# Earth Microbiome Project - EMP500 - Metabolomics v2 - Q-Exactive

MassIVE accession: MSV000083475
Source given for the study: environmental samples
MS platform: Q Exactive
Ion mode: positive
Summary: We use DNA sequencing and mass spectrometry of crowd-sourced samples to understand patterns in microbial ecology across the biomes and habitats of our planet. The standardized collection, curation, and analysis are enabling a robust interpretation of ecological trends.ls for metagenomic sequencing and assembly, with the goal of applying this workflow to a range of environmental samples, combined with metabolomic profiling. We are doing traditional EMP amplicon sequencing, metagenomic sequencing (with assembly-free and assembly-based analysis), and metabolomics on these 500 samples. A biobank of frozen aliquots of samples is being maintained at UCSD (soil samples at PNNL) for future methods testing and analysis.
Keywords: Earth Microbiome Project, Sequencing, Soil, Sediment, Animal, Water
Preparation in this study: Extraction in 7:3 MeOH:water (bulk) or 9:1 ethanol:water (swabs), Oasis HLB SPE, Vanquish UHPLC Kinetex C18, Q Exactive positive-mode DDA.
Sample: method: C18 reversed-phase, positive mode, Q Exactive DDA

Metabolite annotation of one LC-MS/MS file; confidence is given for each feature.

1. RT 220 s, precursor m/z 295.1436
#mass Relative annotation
295.1448 100 C18H19N2O2+ precursor
145.0760 96 C9H9N2+ (C9H10O2 lost)
277.1339 77 C18H17N2O+ (H2O lost)
120.0809 57 C8H10N+ (C10H9NO2 lost)
91.0543 45 C7H7+
159.0918 19 C10H11N2+ (C8H8O2 lost)
277.0980 17
208.0759 16 C14H10NO+ (C4H9NO lost)
95.0861 9 C7H11+
105.0335 8 C7H5O+ (C11H14N2O lost)
81.0700 8 C6H9+
277.2141 6
105.0697 6 C8H9+ (C10H10N2O2 lost)
67.0545 6 C5H7+
158.0838 6
133.0652 5 C9H9O+ (C9H10N2O lost)
273.8474 5
55.0546 5 C4H7+
Annotation: Tentative composition C18H19N2O2+. Confidence 0.59.

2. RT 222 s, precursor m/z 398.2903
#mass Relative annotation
398.2901 100 C22H40NO5+ precursor
70.0654 32 C4H8N+
196.1700 12 C12H22NO+
268.1910 10 C15H26NO3+ (C7H14O2 lost)
112.0758 9 C6H10NO+
96.0809 9 C6H10N+
380.2781 7
194.1540 7 C12H20NO+
248.1648 5
114.0914 3 C6H12NO+
90.0549 3 C3H8NO2+
84.0809 3 C5H10N+
98.0963 3 C6H12N+
250.1801 2 C15H24NO2+ (C7H16O3 lost)
344.2560 2
212.1653 2 C12H22NO2+ (C10H18O3 lost)
210.1855 2 C13H24NO+ (C9H16O4 lost)
362.2710 2
Annotation: Tentative composition C22H40NO5+. Confidence 0.74.

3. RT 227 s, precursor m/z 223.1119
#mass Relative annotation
107.0491 100 C7H7O+ (C9H8 lost)
129.0698 33 C10H9+ (C6H6O lost)
91.0542 30 C7H7+ (C9H8O lost)
223.1120 16 C16H15O+ precursor
145.0644 6 C10H9O+ (C6H6 lost)
Annotation: Composition C16H15O+; not identified further. Confidence 1.00.

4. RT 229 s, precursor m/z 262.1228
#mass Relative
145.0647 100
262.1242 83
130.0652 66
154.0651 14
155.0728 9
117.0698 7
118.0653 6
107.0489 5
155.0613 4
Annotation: Not annotated.

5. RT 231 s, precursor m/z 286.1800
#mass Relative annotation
286.1802 100 C18H24NO2+ precursor
268.1703 19 C18H22NO+ (H2O lost)
240.1748 16 C17H22N+ (CH2O2 lost)
100.1120 6 C6H14N+ (C12H10O2 lost)
163.8735 4
110.9234 4
99.0053 4
62.9385 3
Annotation: Composition C18H24NO2+; not identified further. Confidence 0.96.
Ranked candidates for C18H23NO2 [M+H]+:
  CN1C2Cc3ccccc3C3CC1(C)C(C)(C(=O)O)CC32, p=0.05
  [5-hexyl-2-(2-phenylethenyl)-1,3-oxazol-4-yl]methanol, CCCCCCc1oc(C=Cc2ccccc2)nc1CO, p=0.04
  Cc1ccc(C2=C(CCCC(=O)O)N3CCC2CC3)cc1 (in silico), p=0.04
  none of these, p=0.87

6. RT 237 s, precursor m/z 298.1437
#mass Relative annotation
146.0599 100 C9H8NO+ (C9H12O2 lost)
132.0443 69 C8H6NO+ (C10H14O2 lost)
129.0698 55 C10H9+ (C8H11NO3 lost)
91.0542 46 C7H7+
134.0599 44 C8H8NO+ (C10H12O2 lost)
280.1329 38 C18H18NO2+ (H2O lost)
130.0650 36 C9H8N+ (C9H12O3 lost)
105.0699 28 C8H9+ (C10H11NO3 lost)
120.0807 22 C8H10N+ (C10H10O3 lost)
234.1275 20 C17H16N+ (CH2O2 + H2O lost)
117.0698 18 C9H9+ (C9H11NO3 lost)
147.0803 14 C10H11O+ (C8H9NO2 lost)
158.0600 10 C10H8NO+ (C8H12O2 lost)
262.1219 10 C18H16NO+ (2 H2O lost)
105.0335 6 C7H5O+ (C11H15NO2 lost)
298.1429 6 C18H20NO3+ precursor
176.0704 4 C10H10NO2+ (C8H10O lost)
Annotation: C18H20NO3+; most likely C18H19NO3 as [M+H]+. No structure assigned. Confidence 0.92.

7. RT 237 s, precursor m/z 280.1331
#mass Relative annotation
146.0600 100 C9H8NO+ (C9H10O lost)
280.1330 92 C18H18NO2+ precursor
91.0542 81 C7H7+ (C11H11NO2 lost)
129.0698 76 C10H9+ (C8H9NO2 lost)
132.0443 68 C8H6NO+ (C10H12O lost)
105.0699 67 C8H9+ (C10H9NO2 lost)
120.0807 60 C8H10N+ (C10H8O2 lost)
134.0599 51 C8H8NO+ (C10H10O lost)
130.0651 42 C9H8N+ (C9H10O2 lost)
234.1278 37 C17H16N+ (CH2O2 lost)
117.0699 23 C9H9+ (C9H9NO2 lost)
147.0805 19 C10H11O+ (C8H7NO lost)
158.0601 10 C10H8NO+ (C8H10O lost)
262.1225 9 C18H16NO+ (H2O lost)
133.0645 5 C9H9O+ (C9H9NO lost)
145.0649 5 C10H9O+ (C8H9NO lost)
105.0335 5 C7H5O+ (C11H13NO lost)
Annotation: Composition C18H18NO2+; not identified further. Confidence 0.99.

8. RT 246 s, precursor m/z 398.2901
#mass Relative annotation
398.2897 100 C22H40NO5+ precursor
70.0654 64 C4H8N+
193.1219 13 C12H17O2+
211.1325 12 C12H19O3+ (C10H21NO2 lost)
112.0759 9 C6H10NO+
81.0336 6 C5H5O+
83.0856 6 C6H11+
175.1116 4 C12H15O+
81.0700 4 C6H9+
125.0961 4 C8H13O+
284.1850 4 C15H26NO4+ (C7H14O lost)
196.1691 4 C12H22NO+
111.0803 4 C7H11O+
380.2783 3
95.0492 3 C6H7O+
98.0963 3 C6H12N+
147.1166 3 C11H15+
149.0958 3 C10H13O+
Annotation: C22H40NO5+; most likely C22H39NO5 as [M+H]+. No structure assigned. Confidence 0.77.

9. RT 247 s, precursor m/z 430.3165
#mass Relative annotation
118.0862 100 C5H12NO2+
101.0597 38 C5H9O2+
100.0757 38 C5H10NO+
56.0500 5 C3H6N+
277.2158 5
Annotation: Formula C23H43NO6 ([M+H]+), rings plus double bonds: 3. No structure assigned.

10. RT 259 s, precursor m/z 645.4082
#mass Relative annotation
86.0965 100 C5H12N+
136.0757 82 C8H10NO+
70.0654 69 C4H8N+
645.4099 47 C32H53N8O6+ precursor
303.1450 42 C15H19N4O3+
199.1807 32 C11H23N2O+
112.0870 30 C5H10N3+
185.1646 27 C10H21N2O+
211.1553 27 C10H19N4O+
213.1592 24 C11H21N2O2+
115.0866 21 C5H11N2O+
72.0811 20 C4H10N+
249.1603 20 C14H21N2O2+
239.1500 11 C11H19N4O2+
402.2130 9 C20H28N5O4+
227.1754 9 C12H23N2O2+
113.0711 8 C5H9N2O+
278.1503 6 C14H20N3O3+
Annotation: C32H53N8O6+; most likely C32H52N8O6 as [M+H]+. No structure assigned. Confidence 0.98.

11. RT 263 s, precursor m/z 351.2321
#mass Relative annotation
351.2335 100 C24H31O2+ precursor
305.2263 49 C23H29+ (CH2O2 lost)
333.2215 21 C24H29O+ (H2O lost)
159.1168 15 C12H15+ (C12H16O2 lost)
211.1480 12 C16H19+ (C8H12O2 lost)
243.1380 12 C16H19O2+ (C8H12 lost)
199.1480 11 C15H19+ (C9H12O2 lost)
209.1324 9 C16H17+ (C8H14O2 lost)
197.1321 8 C15H17+ (C9H14O2 lost)
223.1482 8 C17H19+ (C7H12O2 lost)
195.1168 8 C15H15+ (C9H16O2 lost)
95.0855 7 C7H11+
269.1537 6 C18H21O2+ (C6H10 lost)
241.1222 5 C16H17O2+ (C8H14 lost)
183.1167 5 C14H15+ (C10H16O2 lost)
145.1010 4 C11H13+
255.1381 4 C17H19O2+ (C7H12 lost)
93.0699 4 C7H9+
Annotation: Composition C24H31O2+; not identified further. Confidence 1.00.

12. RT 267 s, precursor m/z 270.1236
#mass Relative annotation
100.0756 100 C5H10NO+ (C10H6N2O lost)
270.1239 99 C15H16N3O2+ precursor
238.0975 97 C14H12N3O+ (CH4O lost)
210.1027 50 C13H12N3+ (C2H4O2 lost)
143.0603 19 C9H7N2+ (C6H9NO2 lost)
Annotation: C15H16N3O2+; most likely C15H15N3O2 as [M+H]+. No structure assigned. Confidence 0.76.

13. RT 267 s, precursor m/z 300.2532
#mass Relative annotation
300.2534 100 C17H34NO3+ precursor
282.2428 59 C17H32NO2+ (H2O lost)
264.2320 15 C17H30NO+ (2 H2O lost)
81.0700 12 C6H9+
95.0855 9 C7H11+
83.0856 7 C6H11+
67.0546 7 C5H7+
158.1178 7 C8H16NO2+ (C9H18O lost)
69.0701 6 C5H9+
71.0857 6 C5H11+
141.1274 6 C9H17O+ (C8H17NO2 lost)
237.2208 5 C16H29O+ (CH5NO2 lost)
121.1009 5 C9H13+ (C8H21NO3 lost)
55.0547 5 C4H7+
109.1011 5 C8H13+ (C9H21NO3 lost)
140.1070 4 C8H14NO+ (C9H20O2 lost)
57.0703 4 C4H9+
142.1228 4 C8H16NO+ (C9H18O2 lost)
Annotation: Composition C17H34NO3+; not identified further. Confidence 0.97.

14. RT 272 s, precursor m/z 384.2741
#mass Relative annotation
384.2741 100 C21H38NO5+ precursor
338.2688 75 C20H36NO3+ (CH2O2 lost)
324.2531 16 C19H34NO3+ (C2H4O2 lost)
366.2637 15 C21H36NO4+ (H2O lost)
320.2581 9 C20H34NO2+ (CH2O2 + H2O lost)
81.0700 9 C6H9+
214.1436 9 C11H20NO3+ (C10H18O2 lost)
294.2430 7 C18H32NO2+ (C3H6O3 lost)
69.0702 6 C5H9+
95.0856 5 C7H11+
67.0545 5 C5H7+
125.0959 5 C8H13O+
107.0855 5 C8H11+
194.1174 5 C11H16NO2+ (C10H22O3 lost)
196.1331 4 C11H18NO2+ (C10H20O3 lost)
306.2426 4 C19H32NO2+ (C2H6O3 lost)
240.1592 4 C13H22NO3+ (C8H16O2 lost)
83.0856 4 C6H11+
Annotation: Composition C21H38NO5+; not identified further. Confidence 0.98.

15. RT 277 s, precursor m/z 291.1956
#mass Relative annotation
291.1948 100 C18H27O3+ precursor
273.1847 51 C18H25O2+ (H2O lost)
119.0855 21 C9H11+ (C9H16O3 lost)
147.1166 20 C11H15+ (C7H12O3 lost)
81.0700 20 C6H9+
93.0699 19 C7H9+ (C11H18O3 lost)
149.0960 19 C10H13O+ (C8H14O2 lost)
133.1011 18 C10H13+ (C8H14O3 lost)
109.0647 18 C7H9O+ (C11H18O2 lost)
105.0697 18 C8H9+ (C10H18O3 lost)
135.0803 17 C9H11O+ (C9H16O2 lost)
91.0543 17 C7H7+
145.1009 16 C11H13+ (C7H14O3 lost)
79.0546 16 C6H7+
95.0855 16 C7H11+ (C11H16O3 lost)
175.1118 16 C12H15O+ (C6H12O2 lost)
131.0853 16 C10H11+ (C8H16O3 lost)
67.0545 14
Annotation: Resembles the [M+H]+ spectrum of 8-[3-oxo-2-[(E)-pent-2-enyl]cyclopenten-1-yl]octanoic acid (CCC=CCC1=C(CCCCCCCC(=O)O)CCC1=O, m/z 293.2111); the precursor differs by -H2. 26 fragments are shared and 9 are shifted. Ion C18H27O3+, neutral C18H26O3. Most simply two fewer hydrogens (one more ring or double bond), position undetermined. The formula is firmer than the structure.

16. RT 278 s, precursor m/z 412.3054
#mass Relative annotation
412.3054 100 C23H42NO5+ precursor
394.2949 14 C23H40NO4+ (H2O lost)
100.0756 14 C5H10NO+
101.0596 13 C5H9O2+
55.0547 6 C4H7+
81.0700 5 C6H9+
312.2524 5 C18H34NO3+ (C5H8O2 lost)
294.2425 5 C18H32NO2+ (C5H10O3 lost)
236.2007 5 C15H26NO+ (C8H16O4 lost)
69.0702 4 C5H9+
95.0855 4 C7H11+
67.0546 4 C5H7+
112.0756 3 C6H10NO+
93.0698 3 C7H9+
83.0492 3 C5H7O+
83.0856 2 C6H11+
376.2843 2 C23H38NO3+ (2 H2O lost)
118.0861 2 C5H12NO2+
Annotation: Tentative composition C23H42NO5+. Confidence 0.69.

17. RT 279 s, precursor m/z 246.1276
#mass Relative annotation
129.0699 100 C10H9+ (C8H7N lost)
246.1278 95 C18H16N+ precursor
130.0651 65 C9H8N+ (C9H8 lost)
118.0651 17 C8H8N+ (C10H8 lost)
154.0651 7 C11H8N+ (C7H8 lost)
Annotation: Composition C18H16N+; not identified further. Confidence 1.00.

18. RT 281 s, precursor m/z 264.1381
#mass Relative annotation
130.0651 100 C9H8N+ (C9H10O lost)
246.1276 90 C18H16N+ (H2O lost)
105.0699 71 C8H9+ (C10H9NO lost)
264.1382 60 C18H18NO+ precursor
129.0698 52 C10H9+ (C8H9NO lost)
132.0807 39 C9H10N+ (C9H8O lost)
220.1122 26 C16H14N+ (C2H4O lost)
118.0650 14 C8H8N+ (C10H10O lost)
155.0730 8
91.0540 8 C7H7+ (C11H11NO lost)
144.0806 5 C10H10N+ (C8H8O lost)
168.0807 5 C12H10N+ (C6H8O lost)
223.1171 5
160.0756 4 C10H10NO+ (C8H8 lost)
Annotation: Composition C18H18NO+; not identified further. Class: Indoles and derivatives. Confidence 0.99.

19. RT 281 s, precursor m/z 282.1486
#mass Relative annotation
130.0651 100 C9H8N+ (C9H12O2 lost)
118.0651 88 C8H8N+ (C10H12O2 lost)
236.1647 25
246.1273 15 C18H16N+ (2 H2O lost)
129.0697 12 C10H9+ (C8H11NO2 lost)
105.0696 11 C8H9+ (C10H11NO2 lost)
236.1073 10 C16H14NO+ (C2H6O lost)
132.0810 9 C9H10N+ (C9H10O2 lost)
144.0807 9 C10H10N+ (C8H10O2 lost)
282.1458 9 C18H20NO2+ precursor
152.0706 7 C8H10NO2+ (C10H10 lost)
91.0542 5 C7H7+ (C11H13NO2 lost)
264.1377 4 C18H18NO+ (H2O lost)
250.8695 4
Annotation: C18H20NO2+; most likely C18H19NO2 as [M+H]+. No structure assigned. Confidence 0.94.
Ranked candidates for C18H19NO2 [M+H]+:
  1-(1H-indol-3-yl)-4-phenylbutane-2,3-diol, OC(Cc1ccccc1)C(O)Cc1c[nH]c2ccccc12 (in silico), p=0.19
  none of these, p=0.81

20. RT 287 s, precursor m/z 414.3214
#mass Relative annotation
228.1957 100 C13H26NO2+ (C10H18O3 lost)
414.3213 84 C23H44NO5+ precursor
182.1903 30 C12H24N+
272.1856 22 C14H26NO4+ (C9H18O lost)
100.0757 14 C5H10NO+
242.2110 14 C14H28NO2+ (C9H16O3 lost)
396.3117 13 C23H42NO4+ (H2O lost)
101.0596 12 C5H9O2+
72.0810 10 C4H10N+
118.0861 9 C5H12NO2+
214.1800 9 C12H24NO2+
200.1639 9 C11H22NO2+
112.0755 8 C6H10NO+
81.0699 6 C6H9+
286.2012 6 C15H28NO4+ (C8H16O lost)
378.3012 6 C23H40NO3+ (2 H2O lost)
55.0547 5 C4H7+
240.1960 5 C14H26NO2+ (C9H18O3 lost)
Annotation: C23H44NO5+; most likely C23H44NO5 as [M]+. No structure assigned. Confidence 0.77.
